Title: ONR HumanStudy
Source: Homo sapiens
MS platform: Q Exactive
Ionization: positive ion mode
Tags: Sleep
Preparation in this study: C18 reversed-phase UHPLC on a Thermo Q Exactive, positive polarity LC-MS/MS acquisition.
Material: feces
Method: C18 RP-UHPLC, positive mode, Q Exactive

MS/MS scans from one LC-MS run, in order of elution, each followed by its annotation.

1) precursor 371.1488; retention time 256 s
81.0707 23 C6H9+
93.0707 17 C7H9+
95.0856 40 C7H11+
107.0867 34 C8H11+
121.1024 22 C9H13+
125.0977 25
129.0715 23
137.0616 24
149.0598 33 C9H9O2+
151.0774 17
157.0648 42 C11H9O+
163.0774 23
167.0702 71 C9H11O3+
167.1070 56 C10H15O2+
177.0547 100 C10H9O3+ loss of C11H14O3
181.0494 39 C9H9O4+ loss of C12H14O2
185.0620 18
189.0937 53
189.1147 18
217.0863 39 C13H13O3+ loss of C8H10O3
321.1169 23
371.1480 76 C21H23O6+ (precursor)
Call: Ion formula C21H23O6+; adduct and structure open. (p = 1.00)

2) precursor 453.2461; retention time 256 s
81.0706 6 C6H9+
83.0863 6 C6H11+
93.0708 5 C7H9+
95.0854 8 C7H11+
97.1022 10 C7H13+
107.0854 9 C8H11+
109.1022 4 C8H13+
123.1182 5 C9H15+
125.0962 18 C8H13O+
135.1168 10 C10H15+
145.1032 5
163.1115 19 C11H15O+
189.1122 9 C9H17O4+
209.1151 24 C10H18NaO3+
211.0943 7 C9H16NaO4+
227.1276 33 C12H19O4+
228.1348 6
265.1403 12 C13H22NaO4+ loss of C9H16O4
267.1200 10 C12H20NaO5+ loss of C10H18O3
413.2727 5
447.3535 4
453.2460 100 C22H38NaO8+ (precursor)
Call: Ion formula C22H38NaO8+; adduct and structure open. Another ion of the same compound would help confirm this. (p = 0.96)

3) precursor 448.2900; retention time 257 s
55.0550 21 C4H7+
81.0699 37 C6H9+
83.0863 29 C6H11+
95.0860 18 C7H11+
97.1021 63 C7H13+
99.0445 17 C5H7O2+
107.0867 30 C8H11+
119.0865 18 C9H11+
123.1182 29 C9H15+
125.0961 100 C8H13O+
133.0662 34
133.1028 18
135.0818 20
153.0928 22
187.1356 27
189.1120 94 C9H17O4+
227.1273 74 C12H19O4+
243.1224 74 C12H19O5+
243.1588 60 C13H23O4+
245.1376 89 C12H21O5+
246.1442 19
413.2561 39 C22H37O7+ loss of H2O + NH3
Call: Ion formula C22H42NO8+; adduct and structure open. (p = 0.98)
